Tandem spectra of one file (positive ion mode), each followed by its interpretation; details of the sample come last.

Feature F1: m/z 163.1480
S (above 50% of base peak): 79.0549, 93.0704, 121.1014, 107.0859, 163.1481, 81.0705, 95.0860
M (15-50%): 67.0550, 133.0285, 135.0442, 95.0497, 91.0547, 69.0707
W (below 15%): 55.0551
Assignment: The ion is C12H19+. Estimated probability 1.00. Collision energy 27.5.
Assigned peaks: 55.0551 C4H7+; 67.0550 C5H7+; 69.0707 C5H9+; 79.0549 C6H7+; 81.0705 C6H9+; 91.0547 C7H7+; 93.0704 C7H9+; 95.0860 C7H11+; 107.0859 C8H11+; 121.1014 C9H13+; 163.1481 C12H19+ precursor

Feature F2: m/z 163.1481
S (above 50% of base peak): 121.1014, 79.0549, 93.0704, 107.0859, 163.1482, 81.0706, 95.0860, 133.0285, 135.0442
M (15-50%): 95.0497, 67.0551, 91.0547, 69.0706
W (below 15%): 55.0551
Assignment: The ion is C12H19+. Estimated probability 1.00. Collision energy 27.5.
Assigned peaks: 55.0551 C4H7+; 67.0551 C5H7+; 69.0706 C5H9+; 79.0549 C6H7+; 81.0706 C6H9+; 91.0547 C7H7+; 93.0704 C7H9+; 95.0860 C7H11+; 107.0859 C8H11+; 121.1014 C9H13+; 163.1482 C12H19+ precursor

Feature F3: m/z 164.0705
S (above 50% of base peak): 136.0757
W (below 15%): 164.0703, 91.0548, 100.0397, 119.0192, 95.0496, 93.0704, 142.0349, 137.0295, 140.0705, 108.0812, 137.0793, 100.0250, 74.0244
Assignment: The ion is C9H10NO2+. Estimated probability 1.00. Collision energy 27.5.
Assigned peaks: 91.0548 C7H7+; 93.0704 C7H9+; 95.0496 C6H7O+; 100.0397 C4H6NO2+; 108.0812 C7H10N+; 136.0757 C8H10NO+; 164.0703 C9H10NO2+ precursor

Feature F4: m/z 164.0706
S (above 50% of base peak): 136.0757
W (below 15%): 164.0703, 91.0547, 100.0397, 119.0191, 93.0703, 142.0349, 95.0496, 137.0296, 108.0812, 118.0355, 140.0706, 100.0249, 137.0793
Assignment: The ion is C9H10NO2+. Estimated probability 1.00. Collision energy 27.5.
Assigned peaks: 91.0547 C7H7+; 93.0703 C7H9+; 95.0496 C6H7O+; 100.0397 C4H6NO2+; 108.0812 C7H10N+; 136.0757 C8H10NO+; 164.0703 C9H10NO2+ precursor

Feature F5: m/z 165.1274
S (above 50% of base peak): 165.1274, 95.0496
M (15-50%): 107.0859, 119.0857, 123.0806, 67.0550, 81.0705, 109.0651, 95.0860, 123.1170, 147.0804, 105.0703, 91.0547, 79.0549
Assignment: The ion is C11H17O+. Estimated probability 1.00. Collision energy 27.5.
Assigned peaks: 67.0550 C5H7+; 79.0549 C6H7+; 81.0705 C6H9+; 91.0547 C7H7+; 95.0496 C6H7O+; 95.0860 C7H11+; 105.0703 C8H9+; 107.0859 C8H11+; 109.0651 C7H9O+; 119.0857 C9H11+; 123.0806 C8H11O+; 123.1170 C9H15+; 165.1274 C11H17O+ precursor

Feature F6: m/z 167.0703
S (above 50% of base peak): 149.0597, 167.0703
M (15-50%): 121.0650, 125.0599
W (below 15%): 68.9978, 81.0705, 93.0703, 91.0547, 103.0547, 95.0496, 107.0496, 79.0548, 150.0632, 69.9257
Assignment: Likely formula C9H10O3 ([M+H]+, ion C9H11O3+). Estimated probability 0.94. Collision energy 27.5.
Assigned peaks: 68.9978 C3HO2+; 81.0705 C6H9+; 91.0547 C7H7+; 93.0703 C7H9+; 103.0547 C8H7+; 121.0650 C8H9O+; 125.0599 C7H9O2+; 149.0597 C9H9O2+; 167.0703 C9H11O3+ precursor

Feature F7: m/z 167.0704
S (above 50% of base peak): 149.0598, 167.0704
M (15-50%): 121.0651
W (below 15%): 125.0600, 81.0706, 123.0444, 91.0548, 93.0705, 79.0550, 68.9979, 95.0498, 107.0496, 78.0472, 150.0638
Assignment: Likely formula C9H10O3 ([M+H]+, ion C9H11O3+). Estimated probability 0.93. Collision energy 27.5.
Assigned peaks: 68.9979 C3HO2+; 79.0550 C6H7+; 81.0706 C6H9+; 91.0548 C7H7+; 93.0705 C7H9+; 95.0498 C6H7O+; 107.0496 C7H7O+; 121.0651 C8H9O+; 123.0444 C7H7O2+; 125.0600 C7H9O2+; 149.0598 C9H9O2+; 167.0704 C9H11O3+ precursor

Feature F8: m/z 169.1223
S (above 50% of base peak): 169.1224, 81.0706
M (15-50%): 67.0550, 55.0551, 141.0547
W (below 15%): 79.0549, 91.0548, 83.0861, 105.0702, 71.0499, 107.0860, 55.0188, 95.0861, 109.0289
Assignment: The ion is C10H17O2+. Estimated probability 0.99. Collision energy 27.5.
Assigned peaks: 55.0188 C3H3O+; 55.0551 C4H7+; 67.0550 C5H7+; 71.0499 C4H7O+; 79.0549 C6H7+; 81.0706 C6H9+; 83.0861 C6H11+; 91.0548 C7H7+; 95.0861 C7H11+; 105.0702 C8H9+; 107.0860 C8H11+; 169.1224 C10H17O2+ precursor

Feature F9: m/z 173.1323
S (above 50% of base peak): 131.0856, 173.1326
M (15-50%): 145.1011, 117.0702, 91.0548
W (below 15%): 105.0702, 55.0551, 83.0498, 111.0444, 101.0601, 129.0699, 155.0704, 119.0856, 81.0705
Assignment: The ion is C13H17+. Estimated probability 1.00. Collision energy 27.5.
Assigned peaks: 55.0551 C4H7+; 81.0705 C6H9+; 91.0548 C7H7+; 105.0702 C8H9+; 117.0702 C9H9+; 119.0856 C9H11+; 129.0699 C10H9+; 131.0856 C10H11+; 145.1011 C11H13+; 173.1326 C13H17+ precursor

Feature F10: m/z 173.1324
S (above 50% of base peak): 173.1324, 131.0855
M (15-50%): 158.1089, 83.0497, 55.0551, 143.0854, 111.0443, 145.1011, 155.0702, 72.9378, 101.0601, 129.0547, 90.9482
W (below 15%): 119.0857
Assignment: The ion is C13H17+. Estimated probability 1.00. Collision energy 27.5.
Possible structures (probability): 1,1,6-Trimethyl-1,2-dihydronaphthalene, Cc1ccc2c(c1)C=CCC2(C)C as [M+H]+, p=0.19; 4,6,7-trimethyl-1,2,3,4-tetrahydronaphthalen-1-ol, Cc1cc2c(cc1C)C(O)CCC2C as [M+H-H2O]+, p=0.09; 2,2,4,7-tetramethyl-1,3-dihydroinden-1-ol, Cc1ccc(C)c2c1CC(C)(C)C2O as [M+H-H2O]+, p=0.05; something else, p=0.67
Assigned peaks: 55.0551 C4H7+; 119.0857 C9H11+; 131.0855 C10H11+; 143.0854 C11H11+; 145.1011 C11H13+; 158.1089 C12H14+•; 173.1324 C13H17+ precursor

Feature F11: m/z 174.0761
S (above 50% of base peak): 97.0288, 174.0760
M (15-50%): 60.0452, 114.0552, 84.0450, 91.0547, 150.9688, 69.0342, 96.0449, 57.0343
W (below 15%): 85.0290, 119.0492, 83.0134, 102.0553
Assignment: The ion is C7H12NO4+. Estimated probability 1.00. Collision energy 27.5.
Assigned peaks: 57.0343 C3H5O+; 60.0452 C2H6NO+; 69.0342 C4H5O+; 83.0134 C4H3O2+; 84.0450 C4H6NO+; 85.0290 C4H5O2+; 96.0449 C5H6NO+; 97.0288 C5H5O2+; 102.0553 C4H8NO2+; 114.0552 C5H8NO2+; 174.0760 C7H12NO4+ precursor

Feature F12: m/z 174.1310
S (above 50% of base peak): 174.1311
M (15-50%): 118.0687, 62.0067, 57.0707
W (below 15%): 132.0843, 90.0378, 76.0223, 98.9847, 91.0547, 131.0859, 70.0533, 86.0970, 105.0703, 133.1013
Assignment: Likely formula C9H19NS ([M+H]+, ion C9H20NS+). Estimated probability 0.91. Collision energy 27.5.
Possible structures for C9H19NS [M+H]+ (probability): N,N-dibutylmethanethioamide, CCCCN(C=S)CCCC, p=0.22; something else, p=0.78
Assigned peaks: 57.0707 C4H9+; 62.0067 CH4NS+; 76.0223 C2H6NS+; 86.0970 C5H12N+; 90.0378 C3H8NS+; 118.0687 C5H12NS+; 132.0843 C6H14NS+; 174.1311 C9H20NS+ precursor

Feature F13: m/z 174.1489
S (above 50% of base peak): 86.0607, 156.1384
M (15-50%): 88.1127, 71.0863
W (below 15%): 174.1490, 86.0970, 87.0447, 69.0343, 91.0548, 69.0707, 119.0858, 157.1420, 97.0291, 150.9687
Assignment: Likely formula C9H19NO2 ([M+H]+, ion C9H20NO2+). Estimated probability 0.99. Collision energy 27.5.
Assigned peaks: 69.0343 C4H5O+; 71.0863 C5H11+; 86.0607 C4H8NO+; 86.0970 C5H12N+; 87.0447 C4H7O2+; 88.1127 C5H14N+; 156.1384 C9H18NO+; 174.1490 C9H20NO2+ precursor

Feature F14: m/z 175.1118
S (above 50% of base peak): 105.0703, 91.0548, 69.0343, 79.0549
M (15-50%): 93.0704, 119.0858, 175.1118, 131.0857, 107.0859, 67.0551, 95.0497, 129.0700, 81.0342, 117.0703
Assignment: The ion is C12H15O+. Estimated probability 0.99. Collision energy 27.5.
Assigned peaks: 67.0551 C5H7+; 69.0343 C4H5O+; 79.0549 C6H7+; 81.0342 C5H5O+; 91.0548 C7H7+; 93.0704 C7H9+; 95.0497 C6H7O+; 105.0703 C8H9+; 107.0859 C8H11+; 117.0703 C9H9+; 119.0858 C9H11+; 129.0700 C10H9+; 131.0857 C10H11+; 175.1118 C12H15O+ precursor

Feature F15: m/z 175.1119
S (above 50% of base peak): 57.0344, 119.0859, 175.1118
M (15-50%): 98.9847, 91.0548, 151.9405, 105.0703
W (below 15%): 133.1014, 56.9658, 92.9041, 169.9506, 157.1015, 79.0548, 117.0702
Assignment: The ion is C12H15O+. Estimated probability 1.00. Collision energy 27.5.
Assigned peaks: 57.0344 C3H5O+; 79.0548 C6H7+; 91.0548 C7H7+; 105.0703 C8H9+; 117.0702 C9H9+; 119.0859 C9H11+; 133.1014 C10H13+; 157.1015 C12H13+; 175.1118 C12H15O+ precursor

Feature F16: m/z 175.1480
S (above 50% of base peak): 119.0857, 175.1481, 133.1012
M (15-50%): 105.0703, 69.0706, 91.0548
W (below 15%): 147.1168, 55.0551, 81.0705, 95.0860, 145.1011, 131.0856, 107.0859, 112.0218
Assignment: The ion is C13H19+. Estimated probability 1.00. Collision energy 27.5.
Possible structures for C13H20O [M+H-H2O]+ (probability): 2,5,5-trimethyl-1,3,6,7-tetrahydronaphthalen-2-ol, CC1(O)CC=C2C(=CCCC2(C)C)C1, p=0.12; CC1=CC2=CC(O)CC(C)(C)C2CC1 (in silico), p=0.03; something else, p=0.85
Assigned peaks: 55.0551 C4H7+; 69.0706 C5H9+; 81.0705 C6H9+; 91.0548 C7H7+; 95.0860 C7H11+; 105.0703 C8H9+; 107.0859 C8H11+; 119.0857 C9H11+; 131.0856 C10H11+; 133.1012 C10H13+; 145.1011 C11H13+; 147.1168 C11H15+; 175.1481 C13H19+ precursor

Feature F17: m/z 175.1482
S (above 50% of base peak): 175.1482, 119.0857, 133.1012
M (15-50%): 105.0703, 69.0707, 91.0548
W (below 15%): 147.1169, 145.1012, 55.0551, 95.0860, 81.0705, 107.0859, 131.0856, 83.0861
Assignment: The ion is C13H19+. Estimated probability 1.00. Collision energy 27.5.
Possible structures for C13H20O [M+H-H2O]+ (probability): 2,5,5-trimethyl-1,3,6,7-tetrahydronaphthalen-2-ol, CC1(O)CC=C2C(=CCCC2(C)C)C1, p=0.12; CC1=CC2=CC(O)CC(C)(C)C2CC1 (in silico), p=0.03; something else, p=0.85
Assigned peaks: 55.0551 C4H7+; 69.0707 C5H9+; 81.0705 C6H9+; 83.0861 C6H11+; 91.0548 C7H7+; 95.0860 C7H11+; 105.0703 C8H9+; 107.0859 C8H11+; 119.0857 C9H11+; 131.0856 C10H11+; 133.1012 C10H13+; 145.1012 C11H13+; 147.1169 C11H15+; 175.1482 C13H19+ precursor

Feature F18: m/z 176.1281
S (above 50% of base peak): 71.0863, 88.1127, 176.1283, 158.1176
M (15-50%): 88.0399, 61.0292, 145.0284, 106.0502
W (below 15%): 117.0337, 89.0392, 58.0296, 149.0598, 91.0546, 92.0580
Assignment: Likely formula C8H17NO3 ([M+H]+, ion C8H18NO3+). Estimated probability 0.99. Collision energy 27.5.
Possible structures for C8H17NO3 [M+H]+ (probability): 2,3-dihydroxy-N-(2-methylbutyl)propanamide, CCC(C)CNC(=O)C(O)CO, p=0.40; something else, p=0.60
Assigned peaks: 58.0296 C2H4NO+; 61.0292 C2H5O2+; 71.0863 C5H11+; 88.0399 C3H6NO2+; 88.1127 C5H14N+; 89.0392 C7H5+; 91.0546 C7H7+; 106.0502 C3H8NO3+; 158.1176 C8H16NO2+; 176.1283 C8H18NO3+ precursor

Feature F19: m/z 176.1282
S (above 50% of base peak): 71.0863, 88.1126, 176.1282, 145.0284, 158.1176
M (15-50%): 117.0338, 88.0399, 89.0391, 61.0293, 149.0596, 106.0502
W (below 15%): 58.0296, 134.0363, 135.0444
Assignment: Likely formula C8H17NO3 ([M+H]+, ion C8H18NO3+). Estimated probability 0.99. Collision energy 27.5.
Possible structures for C8H17NO3 [M+H]+ (probability): 2,3-dihydroxy-N-(2-methylbutyl)propanamide, CCC(C)CNC(=O)C(O)CO, p=0.40; something else, p=0.60
Assigned peaks: 58.0296 C2H4NO+; 61.0293 C2H5O2+; 71.0863 C5H11+; 88.0399 C3H6NO2+; 88.1126 C5H14N+; 89.0391 C7H5+; 106.0502 C3H8NO3+; 158.1176 C8H16NO2+; 176.1282 C8H18NO3+ precursor

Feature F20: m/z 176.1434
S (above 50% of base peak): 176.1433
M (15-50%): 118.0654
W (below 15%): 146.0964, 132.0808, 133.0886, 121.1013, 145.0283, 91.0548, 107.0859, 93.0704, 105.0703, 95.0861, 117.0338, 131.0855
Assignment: The ion is C12H18N+. Estimated probability 0.99. Collision energy 27.5.
Assigned peaks: 91.0548 C7H7+; 93.0704 C7H9+; 95.0861 C7H11+; 105.0703 C8H9+; 107.0859 C8H11+; 118.0654 C8H8N+; 121.1013 C9H13+; 131.0855 C10H11+; 132.0808 C9H10N+; 146.0964 C10H12N+; 176.1433 C12H18N+ precursor

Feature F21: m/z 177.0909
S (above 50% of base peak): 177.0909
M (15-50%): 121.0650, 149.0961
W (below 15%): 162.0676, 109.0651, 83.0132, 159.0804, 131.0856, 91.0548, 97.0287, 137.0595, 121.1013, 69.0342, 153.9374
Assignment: The ion is C11H13O2+. Estimated probability 0.99. Collision energy 27.5.
Assigned peaks: 69.0342 C4H5O+; 83.0132 C4H3O2+; 91.0548 C7H7+; 97.0287 C5H5O2+; 109.0651 C7H9O+; 121.0650 C8H9O+; 121.1013 C9H13+; 131.0856 C10H11+; 137.0595 C8H9O2+; 149.0961 C10H13O+; 159.0804 C11H11O+; 162.0676 C10H10O2+•; 177.0909 C11H13O2+ precursor

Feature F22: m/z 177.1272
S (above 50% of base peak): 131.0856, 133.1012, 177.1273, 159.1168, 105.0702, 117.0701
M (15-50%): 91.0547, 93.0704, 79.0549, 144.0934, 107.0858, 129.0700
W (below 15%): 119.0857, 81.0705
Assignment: The ion is C12H17O+. Estimated probability 1.00. Collision energy 27.5.
Assigned peaks: 79.0549 C6H7+; 81.0705 C6H9+; 91.0547 C7H7+; 93.0704 C7H9+; 105.0702 C8H9+; 107.0858 C8H11+; 117.0701 C9H9+; 119.0857 C9H11+; 129.0700 C10H9+; 131.0856 C10H11+; 133.1012 C10H13+; 144.0934 C11H12+•; 159.1168 C12H15+; 177.1273 C12H17O+ precursor

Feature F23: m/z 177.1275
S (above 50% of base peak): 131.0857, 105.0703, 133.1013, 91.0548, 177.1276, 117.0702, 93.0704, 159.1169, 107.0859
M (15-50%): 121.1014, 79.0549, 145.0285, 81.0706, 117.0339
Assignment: The ion is C12H17O+. Estimated probability 1.00. Collision energy 27.5.
Assigned peaks: 79.0549 C6H7+; 81.0706 C6H9+; 91.0548 C7H7+; 93.0704 C7H9+; 105.0703 C8H9+; 107.0859 C8H11+; 117.0702 C9H9+; 121.1014 C9H13+; 131.0857 C10H11+; 133.1013 C10H13+; 159.1169 C12H15+; 177.1276 C12H17O+ precursor

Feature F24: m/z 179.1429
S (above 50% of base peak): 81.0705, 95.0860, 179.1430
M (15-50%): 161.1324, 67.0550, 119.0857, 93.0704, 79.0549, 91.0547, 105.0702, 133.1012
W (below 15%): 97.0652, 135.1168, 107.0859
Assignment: The ion is C12H19O+. Estimated probability 1.00. Collision energy 27.5.
Possible structures for C12H18O [M+H]+ (probability): 2-(cyclohexen-1-yl)cyclohexan-1-one, O=C1CCCCC1C1=CCCCC1, p=0.11; something else, p=0.89
Assigned peaks: 67.0550 C5H7+; 79.0549 C6H7+; 81.0705 C6H9+; 91.0547 C7H7+; 93.0704 C7H9+; 95.0860 C7H11+; 97.0652 C6H9O+; 105.0702 C8H9+; 107.0859 C8H11+; 119.0857 C9H11+; 133.1012 C10H13+; 135.1168 C10H15+; 161.1324 C12H17+; 179.1430 C12H19O+ precursor

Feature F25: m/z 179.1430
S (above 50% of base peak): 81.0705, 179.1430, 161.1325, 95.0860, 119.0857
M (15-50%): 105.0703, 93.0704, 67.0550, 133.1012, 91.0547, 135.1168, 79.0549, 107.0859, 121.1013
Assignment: The ion is C12H19O+. Estimated probability 1.00. Collision energy 27.5.
Possible structures for C12H18O [M+H]+ (probability): 2-(cyclohexen-1-yl)cyclohexan-1-one, O=C1CCCCC1C1=CCCCC1, p=0.11; something else, p=0.89
Assigned peaks: 67.0550 C5H7+; 79.0549 C6H7+; 81.0705 C6H9+; 91.0547 C7H7+; 93.0704 C7H9+; 95.0860 C7H11+; 105.0703 C8H9+; 107.0859 C8H11+; 119.0857 C9H11+; 121.1013 C9H13+; 133.1012 C10H13+; 135.1168 C10H15+; 161.1325 C12H17+; 179.1430 C12H19O+ precursor

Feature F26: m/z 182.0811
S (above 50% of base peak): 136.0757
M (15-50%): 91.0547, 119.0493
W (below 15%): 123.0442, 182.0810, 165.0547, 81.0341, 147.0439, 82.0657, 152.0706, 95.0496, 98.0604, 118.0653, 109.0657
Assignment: Formula C9H11NO3, ion [M+H]+. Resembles Tyrosine (NC(Cc1ccc(O)cc1)C(=O)O) but not peak for peak; possibly an isomer. The spectrum does not separate it from 3-Hydroxyphenylalanine (NC(Cc1cccc(O)c1)C(=O)O). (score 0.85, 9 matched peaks). Collision energy 27.5.
Assigned peaks: 91.0547 C7H7+; 95.0496 C6H7O+; 109.0657 C7H9O+; 118.0653 C8H8N+; 119.0493 C8H7O+; 123.0442 C7H7O2+; 136.0757 C8H10NO+; 147.0439 C9H7O2+; 165.0547 C9H9O3+; 182.0810 C9H12NO3+ precursor

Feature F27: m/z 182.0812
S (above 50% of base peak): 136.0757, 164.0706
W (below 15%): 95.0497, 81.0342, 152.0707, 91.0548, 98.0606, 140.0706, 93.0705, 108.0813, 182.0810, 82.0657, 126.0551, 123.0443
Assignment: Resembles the [M+H-H2O]+ spectrum of 3,4-dihydroxyphenylglycol (OCC(O)c1ccc(O)c(O)c1, m/z 153.0546); the precursor differs by +CH3N. Ion formula C9H12NO3+. The scaffold is a hypothesis. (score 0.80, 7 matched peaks). Collision energy 27.5.
Assigned peaks: 93.0705 C7H9+; 95.0497 C6H7O+; 108.0813 C7H10N+; 123.0443 C7H7O2+; 136.0757 C8H10NO+; 140.0706 C7H10NO2+; 152.0707 C8H10NO2+; 164.0706 C9H10NO2+; 182.0810 C9H12NO3+ precursor

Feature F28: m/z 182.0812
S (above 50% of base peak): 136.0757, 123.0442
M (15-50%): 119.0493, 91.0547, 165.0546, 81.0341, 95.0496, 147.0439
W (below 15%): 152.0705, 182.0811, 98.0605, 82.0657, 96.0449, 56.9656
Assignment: C9H11NO3, [M+H]+: Tyrosine or an isomer (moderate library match). NC(Cc1ccc(O)cc1)C(=O)O. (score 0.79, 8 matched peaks). Collision energy 27.5.
Assigned peaks: 91.0547 C7H7+; 95.0496 C6H7O+; 119.0493 C8H7O+; 123.0442 C7H7O2+; 136.0757 C8H10NO+; 147.0439 C9H7O2+; 165.0546 C9H9O3+; 182.0811 C9H12NO3+ precursor

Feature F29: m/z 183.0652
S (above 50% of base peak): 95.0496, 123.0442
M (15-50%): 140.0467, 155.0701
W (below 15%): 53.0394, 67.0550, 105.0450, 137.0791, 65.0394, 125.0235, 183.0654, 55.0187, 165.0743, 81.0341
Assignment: Level 2: Syringaldehyde | C9H10O4 | [M+H]+ | COc1cc(C=O)cc(OC)c1O No standard was run, so an isomer is possible. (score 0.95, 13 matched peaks). Collision energy 27.5.
Assigned peaks: 53.0394 C4H5+; 55.0187 C3H3O+; 65.0394 C5H5+; 67.0550 C5H7+; 81.0341 C5H5O+; 95.0496 C6H7O+; 123.0442 C7H7O2+; 125.0235 C6H5O3+; 140.0467 C7H8O3+•; 155.0701 C8H11O3+; 183.0654 C9H11O4+ precursor

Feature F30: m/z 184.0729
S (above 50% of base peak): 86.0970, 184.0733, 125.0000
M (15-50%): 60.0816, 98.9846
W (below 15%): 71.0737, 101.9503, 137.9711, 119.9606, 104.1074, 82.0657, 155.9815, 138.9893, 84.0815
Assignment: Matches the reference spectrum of Phosphocholine. Formula C5H15NO4P, ion [M]+, structure C[N+](C)(C)CCOP(=O)(O)O. No standard was run, so an isomer is possible. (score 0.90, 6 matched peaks). Collision energy 27.5.
Assigned peaks: 60.0816 C3H10N+ protonated trimethylamine; 86.0970 C5H12N+; 98.9846 H4O4P+; 104.1074 C5H14NO+ choline; 125.0000 C2H6O4P+; 184.0733 C5H15NO4P+ precursor

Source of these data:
Source given for the study: Hemerocallis fulva
Acquired on: Q Exactive
Dataset: Reference metabolome of Hemerocallis fulva, several tissues, redundant spectra removed
